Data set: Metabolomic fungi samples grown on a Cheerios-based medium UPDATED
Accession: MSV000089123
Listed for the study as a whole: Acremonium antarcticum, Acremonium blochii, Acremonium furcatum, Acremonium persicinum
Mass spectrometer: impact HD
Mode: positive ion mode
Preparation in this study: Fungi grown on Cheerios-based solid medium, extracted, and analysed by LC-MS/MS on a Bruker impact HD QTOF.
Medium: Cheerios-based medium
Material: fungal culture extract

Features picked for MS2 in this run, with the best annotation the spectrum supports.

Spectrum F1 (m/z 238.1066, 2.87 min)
150.091 : 1.000 "C9H12NO+ (C3H4O3 lost)"
137.059 : 0.439 "C8H9O2+ (C4H7NO2 lost)"
236.121 : 0.204
118.063 : 0.197
133.065 : 0.153 "C9H9O+ (C3H7NO3 lost)"
123.078 : 0.137
103.052 : 0.110
179.068 : 0.100
120.081 : 0.097 "C8H10N+ (C4H6O4 lost)"
105.067 : 0.096
109.064 : 0.086 "C7H9O+ (C5H7NO3 lost)"
121.063 : 0.079 "C8H9O+ (C4H7NO3 lost)"
180.068 : 0.071
220.094 : 0.058
137.093 : 0.057
135.074 : 0.057
128.058 : 0.055
161.057 : 0.055
117.059 : 0.052
163.110 : 0.051 "C11H15O+ (CHNO3 lost)"
176.120 : 0.051
91.052 : 0.050
151.094 : 0.047
146.031 : 0.046
159.115 : 0.045
177.057 : 0.045
159.047 : 0.044
193.100 : 0.043
Result: Ion C12H16NO4+, likely [M+H]+ of C12H15NO4; structure open.
Chance of each structure for C12H15NO4 [M+H]+: 0.30 N-Acetyl-O-methyltyrosine, COc1ccc(CC(NC(C)=O)C(=O)O)cc1; 0.70 none of these

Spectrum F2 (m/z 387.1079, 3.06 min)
309.076 : 1.000 "C18H13O5+ (C2H6O3 lost)"
313.107 : 0.484 "C18H17O5+ (C2H2O3 lost)"
326.076 : 0.472 "C18H14O6+•"
281.079 : 0.447 "C17H13O4+ (C3H6O4 lost)"
341.101 : 0.178 "C19H17O6+ (CH2O2 lost)"
327.081 : 0.136
310.084 : 0.132 "C18H14O5+•"
151.037 : 0.093 "C8H7O3+"
314.106 : 0.084
282.082 : 0.070
263.071 : 0.068 "C17H11O3+ (C3H8O5 lost)"
283.064 : 0.065
280.073 : 0.062
266.058 : 0.057
123.079 : 0.054
308.067 : 0.052
311.054 : 0.049 "C17H11O6+ (C3H8O2 lost)"
283.093 : 0.048
235.072 : 0.047
153.053 : 0.045 "C8H9O3+"
253.087 : 0.044
189.052 : 0.043
Result: Ion C20H19O8+, likely [M+H]+ of C20H18O8; structure open.

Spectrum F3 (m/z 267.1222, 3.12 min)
95.049 : 1.000 "C6H7O+ (C8H12O4 lost)"
83.013 : 0.760 "C4H3O2+ (C10H16O3 lost)"
91.054 : 0.727 "C7H7+ (C7H12O5 lost)"
139.075 : 0.582 "C8H11O2+ (C6H8O3 lost)"
131.085 : 0.453 "C10H11+ (C4H8O5 lost)"
175.074 : 0.447 "C11H11O2+ (C3H8O3 lost)"
129.056 : 0.349
93.070 : 0.332 "C7H9+ (C7H10O5 lost)"
67.054 : 0.330 "C5H7+"
153.056 : 0.327
149.096 : 0.314 "C10H13O+ (C4H6O4 lost)"
119.086 : 0.298 "C9H11+ (C5H8O5 lost)"
181.049 : 0.298 "C9H9O4+ (C5H10O lost)"
207.065 : 0.289 "C11H11O4+ (C3H8O lost)"
109.065 : 0.284 "C7H9O+ (C7H10O4 lost)"
125.059 : 0.251 "C7H9O2+ (C7H10O3 lost)"
105.071 : 0.250
161.059 : 0.240 "C10H9O2+ (C4H10O3 lost)"
133.065 : 0.235 "C9H9O+ (C5H10O4 lost)"
116.061 : 0.227 "C9H8+•"
96.053 : 0.212
175.111 : 0.212 "C12H15O+ (C2H4O4 lost)"
123.079 : 0.210
163.038 : 0.203 "C9H7O3+ (C5H12O2 lost)"
137.058 : 0.182
107.086 : 0.178 "C8H11+ (C6H8O5 lost)"
142.079 : 0.177
157.099 : 0.177
Result: Ion C14H19O5+, likely [M+H]+ of C14H18O5; structure open.
Chance of each structure for C14H18O5 [M+H]+: 0.11 5-hydroxyvertinolide, CC=CC=CC(=O)CC(O)C1(C)OC(=O)C(C)=C1O; 0.89 none of these

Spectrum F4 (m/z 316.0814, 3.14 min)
163.039 : 1.000 "C9H7O3+ (C7H7NO3 lost)"
149.058 : 0.390 "C9H9O2+ (C7H5NO4 lost)"
145.027 : 0.309 "C9H5O2+ (C7H9NO4 lost)"
135.041 : 0.292
105.033 : 0.139 "C7H5O+"
181.081 : 0.105
89.037 : 0.103 "C7H5+"
123.081 : 0.094
107.084 : 0.093
188.106 : 0.085
164.042 : 0.082
81.070 : 0.080 "C6H9+"
165.049 : 0.080
109.065 : 0.075 "C7H9O+"
117.031 : 0.073
192.992 : 0.072
159.081 : 0.064 "C11H11O+ (C5H3NO5 lost)"
119.048 : 0.062 "C8H7O+ (C8H7NO5 lost)"
189.018 : 0.062
99.045 : 0.061 "C5H7O2+"
170.064 : 0.060
229.017 : 0.060
269.065 : 0.060
95.091 : 0.058
160.114 : 0.055
210.091 : 0.054 "C14H12NO+ (C2H2O5 lost)"
136.044 : 0.053
153.092 : 0.053
Result: Composition C16H14NO6+; not identified further. Class: Cinnamic acids and derivatives.

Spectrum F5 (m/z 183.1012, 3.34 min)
154.062 : 1.000 "C8H10O3+•"
153.054 : 0.831 "C8H9O3+ (C2H6 lost)"
183.101 : 0.720 "precursor"
72.081 : 0.106
109.064 : 0.103 "C7H9O+ (C3H6O2 lost)"
91.054 : 0.089 "C7H7+ (C3H8O3 lost)"
83.013 : 0.087 "C4H3O2+ (C6H12O lost)"
123.080 : 0.084
79.055 : 0.082
119.085 : 0.081 "C9H11+ (CH2O2 + H2O lost)"
108.054 : 0.080
139.038 : 0.075 "C7H7O3+ (C3H8 lost)"
107.047 : 0.062
137.094 : 0.062 "C9H13O+ (CH2O2 lost)"
155.064 : 0.062
111.043 : 0.061 "C6H7O2+ (C4H8O lost)"
101.022 : 0.057 "C4H5O3+ (C6H10 lost)"
103.054 : 0.052 "C8H7+ (C2H8O3 lost)"
81.069 : 0.050 "C6H9+ (C4H6O3 lost)"
80.061 : 0.049
126.066 : 0.047
109.101 : 0.046 "C8H13+ (C2H2O3 lost)"
105.043 : 0.044
Result: Ion C10H15O3+, likely [M+H]+ of C10H14O3; structure open. Class: Pyrans.
Chance of each structure for C10H14O3 [M+H]+: 0.30 Germicidin C, CCC(C)c1cc(O)c(C)c(=O)o1; 0.10 4-hydroxy-3,6-dimethyl-5-propylpyran-2-one, CCCc1c(C)oc(=O)c(C)c1O; 0.60 none of these

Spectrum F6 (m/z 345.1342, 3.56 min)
216.076 : 1.000 "C11H10N3O2+ (C9H7N lost)"
130.064 : 0.941 "C9H8N+ indolylmethyl (quinolinium)"
214.061 : 0.608 "C11H8N3O2+ (C9H9N lost)"
170.059 : 0.467 "C11H8NO+ (C9H9N3O lost)"
174.065 : 0.406 "C9H8N3O+ (C11H9NO lost)"
202.061 : 0.244 "C10H8N3O2+ (C10H9N lost)"
186.066 : 0.201 "C10H8N3O+ (C10H9NO lost)"
217.080 : 0.170
345.137 : 0.159 "precursor"
131.068 : 0.154
159.055 : 0.092 "C9H7N2O+ (C11H10N2O lost)"
177.064 : 0.092 "C9H9N2O2+ (C11H8N2 lost)"
171.061 : 0.074
215.063 : 0.062
142.064 : 0.061 "C10H8N+"
123.078 : 0.055
99.042 : 0.049
175.070 : 0.047
121.102 : 0.047
187.068 : 0.045
147.055 : 0.043 "C8H7N2O+ (C12H10N2O lost)"
Result: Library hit: Glyantrypine; C20H16N4O2; [M+H]+; O=c1c2ccccc2nc2n1C(Cc1c[nH]c3ccccc13)C(O)=NC2.

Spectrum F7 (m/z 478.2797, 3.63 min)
387.216 : 1.000 "C23H31O5+ (C3H9NO2 lost)"
181.049 : 0.762 "C9H9O4+"
461.253 : 0.286 "C26H37O7+ (NH3 lost)"
388.220 : 0.262
133.100 : 0.224 "C10H13+"
369.206 : 0.206 "C23H29O4+ (C3H11NO3 lost)"
191.178 : 0.190 "C14H23+"
179.034 : 0.140 "C9H7O4+"
462.253 : 0.101
182.053 : 0.092
119.084 : 0.089
190.169 : 0.088
189.163 : 0.088 "C14H21+"
299.127 : 0.079
351.196 : 0.078 "C23H27O3+ (C3H13NO4 lost)"
370.210 : 0.067
187.147 : 0.052 "C14H19+"
145.100 : 0.049 "C11H13+"
97.065 : 0.043 "C6H9O+"
121.099 : 0.042
255.088 : 0.040
Result: Ion C26H40NO7+, likely [M+NH4]+ of C26H36O7; structure open. Class: Benzofurans.

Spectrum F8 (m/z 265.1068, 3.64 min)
179.033 : 1.000 "C9H7O4+ (C5H10O lost)"
151.038 : 0.634 "C8H7O3+ (C6H10O2 lost)"
137.023 : 0.567 "C7H5O3+ (C7H12O2 lost)"
197.044 : 0.345 "C9H9O5+ (C5H8 lost)"
181.050 : 0.336 "C9H9O4+ (C5H8O lost)"
125.058 : 0.309
145.100 : 0.287 "C11H13+ (C3H4O5 lost)"
149.059 : 0.277 "C9H9O2+ (C5H8O3 lost)"
247.095 : 0.276 "C14H15O4+ (H2O lost)"
95.049 : 0.248 "C6H7O+ (C8H10O4 lost)"
123.042 : 0.244
135.080 : 0.244 "C9H11O+ (C5H6O4 lost)"
219.098 : 0.232
167.069 : 0.227 "C9H11O3+ (C5H6O2 lost)"
161.023 : 0.222 "C9H5O3+ (C5H12O2 lost)"
123.080 : 0.219
93.033 : 0.213 "C6H5O+ (C8H12O4 lost)"
179.069 : 0.197 "C10H11O3+ (C4H6O2 lost)"
205.084 : 0.193 "C12H13O3+ (C2H4O2 lost)"
105.070 : 0.188 "C8H9+ (C6H8O5 lost)"
219.065 : 0.180 "C12H11O4+ (C2H6O lost)"
191.070 : 0.177 "C11H11O3+ (C3H6O2 lost)"
109.063 : 0.170
177.053 : 0.170 "C10H9O3+ (C4H8O2 lost)"
221.114 : 0.160
141.068 : 0.153 "C11H9+ (C3H8O5 lost)"
121.062 : 0.151
163.075 : 0.146 "C10H11O2+ (C4H6O3 lost)"
Result: Composition C14H17O5+; not identified further.

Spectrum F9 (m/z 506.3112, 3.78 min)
387.218 : 1.000
181.049 : 0.593 "C9H9O4+"
461.253 : 0.350 "C26H37O7+ (C2H7N lost)"
388.220 : 0.286
369.205 : 0.245
191.179 : 0.232 "C14H23+"
133.100 : 0.158 "C10H13+"
179.034 : 0.138 "C9H7O4+"
119.085 : 0.119 "C9H11+"
351.194 : 0.095
462.256 : 0.083
401.234 : 0.081
189.165 : 0.080 "C14H21+"
370.208 : 0.077
190.171 : 0.070
187.147 : 0.068 "C14H19+"
207.065 : 0.066 "C11H11O4+"
182.051 : 0.064
506.307 : 0.062 "precursor"
195.063 : 0.052
175.146 : 0.051
163.147 : 0.045 "C12H19+"
121.102 : 0.044 "C9H13+"
201.163 : 0.044 "C15H21+"
145.101 : 0.042 "C11H13+"
221.080 : 0.041 "C12H13O4+"
Result: Composition C28H44NO7+; not identified further.

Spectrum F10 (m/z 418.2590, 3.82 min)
195.064 : 1.000 "C10H11O4+"
401.232 : 0.808 "C24H33O5+ (NH3 lost)"
193.049 : 0.476 "C10H9O4+"
191.180 : 0.321 "C14H23+"
383.220 : 0.277 "C24H31O4+ (H2O + NH3 lost)"
133.100 : 0.164 "C10H13+"
402.234 : 0.133
194.052 : 0.119
189.165 : 0.082 "C14H21+"
235.096 : 0.081 "C13H15O4+ (C11H21NO lost)"
109.100 : 0.080 "C8H13+"
221.081 : 0.078 "C12H13O4+ (C12H23NO lost)"
196.068 : 0.070
192.186 : 0.061
123.039 : 0.060
134.099 : 0.059
187.150 : 0.059
175.147 : 0.058 "C13H19+"
209.084 : 0.057
416.263 : 0.056
119.086 : 0.055 "C9H11+"
95.084 : 0.054
169.084 : 0.052
159.115 : 0.049 "C12H15+"
403.237 : 0.049
190.166 : 0.048
123.081 : 0.045
384.229 : 0.044
Result: Ion C24H36NO5+, likely [M+NH4]+ of C24H32O5; structure open.

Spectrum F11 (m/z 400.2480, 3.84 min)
400.249 : 1.000 "precursor"
192.066 : 0.134 "C10H10NO3+"
178.050 : 0.100 "C9H8NO3+"
193.070 : 0.085
194.079 : 0.042 "C10H12NO3+"
123.079 : 0.026
95.047 : 0.017
119.087 : 0.017
133.101 : 0.016 "C10H13+"
179.055 : 0.016
382.237 : 0.016 "C24H32NO3+ (H2O lost)"
211.094 : 0.012
97.064 : 0.012 "C6H9O+"
123.041 : 0.011
383.241 : 0.011
205.085 : 0.011 "C12H13O3+ (C12H21NO lost)"
163.110 : 0.010
91.056 : 0.010
195.070 : 0.009
121.063 : 0.009
216.066 : 0.009 "C12H10NO3+ (C12H24O lost)"
137.093 : 0.008
175.107 : 0.008
261.112 : 0.008 "C15H17O4+ (C9H17N lost)"
233.118 : 0.008 "C14H17O3+ (C10H17NO lost)"
139.113 : 0.008
229.103 : 0.008
218.084 : 0.007
Result: Ion C24H34NO4+, likely [M+H]+ of C24H33NO4; structure open.
Chance of each structure for C24H33NO4 [M+H]+: 0.15 CC1NC(=O)c2cc(O)c3c(c21)OC12CCC(O)C(C)(C)C1CCC(C)C2(C)C3; 0.12 CC1CCC2C(C)(C)C(O)CCC23Oc2c(c(O)cc4c2CN(C)C4=O)CC13C; 0.06 COc1cc2c(c3c1CC1(O3)C(C)CCC3C(C)(C)C(O)CCC31C)CNC2=O (in silico); 0.06 Stachybotrin E, CC1CCC2C(C)(C)C(O)CCC2(C)C12Cc1c(O)cc3c(c1O2)CN(C)C3=O; 0.61 none of these

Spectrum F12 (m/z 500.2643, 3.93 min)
500.265 : 1.000 "precursor"
398.233 : 0.821 "C24H32NO4+ (C4H6O3 lost)"
192.065 : 0.580 "C10H10NO3+"
380.222 : 0.304 "C24H30NO3+ (C4H8O4 lost)"
399.237 : 0.292
178.049 : 0.274 "C9H8NO3+"
244.098 : 0.197 "C14H14NO3+"
368.223 : 0.196 "C23H30NO3+ (C5H8O4 lost)"
193.072 : 0.145 "C10H11NO3+•"
216.065 : 0.139 "C12H10NO3+"
230.081 : 0.093 "C13H12NO3+"
381.224 : 0.088
440.245 : 0.087
218.080 : 0.085 "C12H12NO3+"
189.163 : 0.062 "C14H21+"
191.179 : 0.051 "C14H23+"
256.097 : 0.049 "C15H14NO3+"
258.113 : 0.049 "C15H16NO3+"
369.226 : 0.049
123.040 : 0.046
181.082 : 0.043
177.042 : 0.039
137.131 : 0.038
202.051 : 0.037 "C11H8NO3+"
187.075 : 0.036 "C12H11O2+"
441.249 : 0.036
272.128 : 0.036 "C16H18NO3+"
149.133 : 0.035 "C11H17+"
Result: Ion C28H38NO7+, likely [M+H]+ of C28H37NO7; structure open.

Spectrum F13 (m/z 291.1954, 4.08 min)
163.111 : 1.000 "C11H15O+ (C7H12O2 lost)"
119.085 : 0.478 "C9H11+ (C9H16O3 lost)"
147.080 : 0.308 "C10H11O+ (C8H16O2 lost)"
105.069 : 0.297 "C8H9+ (C10H18O3 lost)"
107.084 : 0.183 "C8H11+ (C10H16O3 lost)"
121.100 : 0.139 "C9H13+ (C9H14O3 lost)"
129.070 : 0.130 "C10H9+ (C8H18O3 lost)"
91.054 : 0.122 "C7H7+"
121.065 : 0.118 "C8H9O+ (C10H18O2 lost)"
135.079 : 0.115 "C9H11O+ (C9H16O2 lost)"
207.066 : 0.105
147.117 : 0.102 "C11H15+ (C7H12O3 lost)"
117.070 : 0.096 "C9H9+ (C9H18O3 lost)"
133.101 : 0.095 "C10H13+ (C8H14O3 lost)"
137.098 : 0.094
93.070 : 0.083 "C7H9+ (C11H18O3 lost)"
149.094 : 0.081
151.112 : 0.076 "C10H15O+ (C8H12O2 lost)"
95.050 : 0.076 "C6H7O+ (C12H20O2 lost)"
171.115 : 0.075
164.115 : 0.070
109.100 : 0.067 "C8H13+ (C10H14O3 lost)"
145.101 : 0.063 "C11H13+ (C7H14O3 lost)"
123.078 : 0.062
123.115 : 0.062 "C9H15+ (C9H12O3 lost)"
106.076 : 0.060
159.117 : 0.060 "C12H15+ (C6H12O3 lost)"
156.094 : 0.059
Result: Composition C18H27O3+; not identified further.

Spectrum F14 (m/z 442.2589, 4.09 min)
442.259 : 1.000 "precursor"
382.238 : 0.917 "C24H32NO3+ (C2H4O2 lost)"
192.065 : 0.783 "C10H10NO3+"
230.081 : 0.235 "C13H12NO3+"
383.241 : 0.232
193.071 : 0.161
244.097 : 0.105 "C14H14NO3+ (C12H22O2 lost)"
178.050 : 0.075 "C9H8NO3+"
189.164 : 0.058 "C14H21+"
232.096 : 0.056 "C13H14NO3+"
272.128 : 0.055 "C16H18NO3+ (C10H18O2 lost)"
384.236 : 0.047
258.112 : 0.041 "C15H16NO3+ (C11H20O2 lost)"
Result: Ion C26H36NO5+, likely [M+H]+ of C26H35NO5; structure open.

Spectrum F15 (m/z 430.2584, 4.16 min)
222.076 : 1.000 "C11H12NO4+"
430.259 : 0.984 "precursor"
412.248 : 0.866 "C25H34NO4+ (H2O lost)"
260.091 : 0.314 "C14H14NO4+ (C11H22O lost)"
413.252 : 0.240
262.107 : 0.166 "C14H16NO4+ (C11H20O lost)"
223.080 : 0.135
274.107 : 0.115 "C15H16NO4+ (C10H20O lost)"
191.178 : 0.106 "C14H23+"
189.164 : 0.096 "C14H21+"
302.138 : 0.073 "C17H20NO4+ (C8H16O lost)"
288.123 : 0.066 "C16H18NO4+ (C9H18O lost)"
204.065 : 0.064 "C11H10NO3+"
234.076 : 0.061 "C12H12NO4+ (C13H24O lost)"
187.075 : 0.050 "C12H11O2+"
261.096 : 0.047
246.075 : 0.042 "C13H12NO4+ (C12H24O lost)"
Result: Stachybotramide, C25H35NO5, [M+H]+, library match (level 2). SMILES C1(C)CCC2C(C)(C)C(O)CCC2(C)C12Cc1c(O)cc3c(c1O2)CN(CCO)C3=O

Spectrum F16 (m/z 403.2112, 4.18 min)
179.033 : 1.000 "C9H7O4+"
189.163 : 0.986 "C14H21+"
177.017 : 0.945 "C9H5O4+"
205.050 : 0.511 "C11H9O4+ (C12H22O2 lost)"
367.191 : 0.362 "C23H27O4+ (2 H2O lost)"
119.085 : 0.333 "C9H11+"
192.064 : 0.321
190.169 : 0.307
191.179 : 0.220 "C14H23+"
133.100 : 0.194 "C10H13+"
187.148 : 0.152 "C14H19+"
175.148 : 0.150 "C13H19+"
151.038 : 0.146 "C8H7O3+"
147.116 : 0.123 "C11H15+"
193.067 : 0.118
121.100 : 0.115 "C9H13+"
195.028 : 0.114 "C9H7O5+"
135.116 : 0.112 "C10H15+"
180.037 : 0.102
107.085 : 0.100 "C8H11+"
385.203 : 0.098
178.022 : 0.096
193.052 : 0.093
206.166 : 0.092
219.066 : 0.086 "C12H11O4+ (C11H20O2 lost)"
207.173 : 0.082 "C14H23O+ (C9H8O5 lost)"
368.198 : 0.078
163.147 : 0.074 "C12H19+"
Result: Ion C23H31O6+, likely [M+H]+ of C23H30O6; structure open.

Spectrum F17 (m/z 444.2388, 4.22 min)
398.233 : 1.000 "C24H32NO4+ (CH2O2 lost)"
236.056 : 0.867 "C11H10NO5+"
426.228 : 0.512 "C25H32NO5+ (H2O lost)"
274.071 : 0.401 "C14H12NO5+ (C11H22O lost)"
380.223 : 0.326 "C24H30NO3+ (CH2O2 + H2O lost)"
192.065 : 0.268 "C10H10NO3+"
399.234 : 0.253
230.080 : 0.170 "C13H12NO3+"
191.179 : 0.149 "C14H23+"
386.233 : 0.139 "C23H32NO4+ (C2H2O2 lost)"
189.165 : 0.137
444.239 : 0.134 "precursor"
427.233 : 0.132
288.087 : 0.123 "C15H14NO5+ (C10H20O lost)"
302.102 : 0.122 "C16H16NO5+ (C9H18O lost)"
237.058 : 0.107
276.085 : 0.090 "C14H14NO5+ (C11H20O lost)"
260.056 : 0.077 "C13H10NO5+ (C12H24O lost)"
190.051 : 0.075
187.076 : 0.070 "C12H11O2+"
109.099 : 0.063
95.083 : 0.058
275.072 : 0.054
316.119 : 0.054 "C17H18NO5+ (C8H16O lost)"
381.222 : 0.048
206.078 : 0.047
123.042 : 0.046
135.115 : 0.046 "C10H15+"
Result: Ion C25H34NO6+, likely [M+H]+ of C25H33NO6; structure open.
Chance of each structure for C25H33NO6 [M+H]+: 0.07 Stachybotrin H, CC1CCC2C(C)(C)C(O)CCC2(C)C12Cc1c(O)cc3c(c1O2)CN(CC(=O)O)C3=O; 0.04 CC(C)=CCCC(C)=CCCC1(C)Oc2c(c(O)cc3c2CN(CC(=O)O)C3=O)CC1O; 0.89 none of these

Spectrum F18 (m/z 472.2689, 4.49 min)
206.081 : 1.000 "C11H12NO3+"
412.248 : 0.790 "C25H34NO4+ (C2H4O2 lost)"
163.038 : 0.347
413.253 : 0.219
258.112 : 0.202 "C15H16NO3+"
472.270 : 0.159 "precursor"
222.075 : 0.155
207.084 : 0.145
187.147 : 0.113 "C14H19+"
189.163 : 0.090 "C14H21+"
394.238 : 0.082 "C25H32NO3+ (C2H6O3 lost)"
260.091 : 0.071
149.132 : 0.054 "C11H17+"
246.113 : 0.046 "C14H16NO3+"
369.209 : 0.044
259.116 : 0.042
Result: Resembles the [M+H]+ spectrum of Chartarlactam K (CC(=O)OC1C(O)CC2(C)C(CCC(C)C23Cc2c(O)cc4c(c2O3)CNC4=O)C1(C)C, m/z 444.2381); the precursor differs by +C2H4. That gives C27H37NO6 ([M+H]+). The formula is firmer than the structure.

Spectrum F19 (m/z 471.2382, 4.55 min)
163.038 : 1.000 "C9H7O3+"
187.148 : 0.301 "C14H19+"
471.238 : 0.221 "precursor"
369.207 : 0.128 "C23H29O4+ (C4H6O3 lost)"
164.042 : 0.105
351.195 : 0.105 "C23H27O3+ (C4H8O4 lost)"
189.163 : 0.104 "C14H21+"
145.100 : 0.073 "C11H13+"
188.151 : 0.052
133.101 : 0.043 "C10H13+"
370.210 : 0.041
Result: Composition C27H35O7+; not identified further.

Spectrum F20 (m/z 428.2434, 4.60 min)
178.049 : 1.000 "C9H8NO3+"
181.049 : 0.851 "C9H9O4+"
216.065 : 0.684 "C12H10NO3+"
387.217 : 0.651 "C23H31O5+ (C2H3N lost)"
191.179 : 0.464 "C14H23+"
179.033 : 0.408 "C9H7O4+"
368.222 : 0.306 "C23H30NO3+ (C2H4O2 lost)"
189.163 : 0.277 "C14H21+"
218.080 : 0.236 "C12H12NO3+"
369.212 : 0.228
230.081 : 0.203 "C13H12NO3+ (C12H22O2 lost)"
244.097 : 0.188 "C14H14NO3+ (C11H20O2 lost)"
133.101 : 0.186 "C10H13+"
190.171 : 0.186 "C14H22+•"
388.224 : 0.152 "C23H32O5+•"
207.065 : 0.147 "C11H11O4+"
165.054 : 0.143 "C9H9O3+"
95.085 : 0.130 "C7H11+"
119.086 : 0.129 "C9H11+"
187.148 : 0.128 "C14H19+"
175.148 : 0.116 "C13H19+"
121.101 : 0.114 "C9H13+"
135.118 : 0.104 "C10H15+"
187.075 : 0.098 "C12H11O2+"
258.113 : 0.095 "C15H16NO3+ (C10H18O2 lost)"
176.033 : 0.092 "C9H6NO3+"
149.133 : 0.091 "C11H17+"
182.052 : 0.086
Result: Composition C25H34NO5+; not identified further.

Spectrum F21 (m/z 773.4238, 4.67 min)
369.206 : 1.000 "C23H29O4+"
387.217 : 0.375 "C23H31O5+"
370.209 : 0.253
388.220 : 0.093
207.065 : 0.085 "C11H11O4+"
179.033 : 0.078 "C9H7O4+"
189.163 : 0.075 "C14H21+"
273.112 : 0.068 "C16H17O4+"
191.178 : 0.066 "C14H23+"
190.170 : 0.056
121.100 : 0.049 "C9H13+"
Result: Composition C46H61O10+; not identified further.

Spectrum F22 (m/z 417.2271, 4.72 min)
177.018 : 1.000 "C9H5O4+"
209.044 : 0.722 "C10H9O5+"
205.049 : 0.179 "C11H9O4+"
189.164 : 0.164 "C14H21+"
191.179 : 0.151 "C14H23+"
119.084 : 0.096 "C9H11+"
178.021 : 0.088
367.192 : 0.088 "C23H27O4+ (CH6O2 lost)"
135.116 : 0.079 "C10H15+"
190.170 : 0.079
121.100 : 0.063 "C9H13+"
210.050 : 0.058
133.101 : 0.056 "C10H13+"
219.065 : 0.053 "C12H11O4+ (C12H22O2 lost)"
146.058 : 0.044
333.122 : 0.042
Result: Composition C24H33O6+; not identified further.
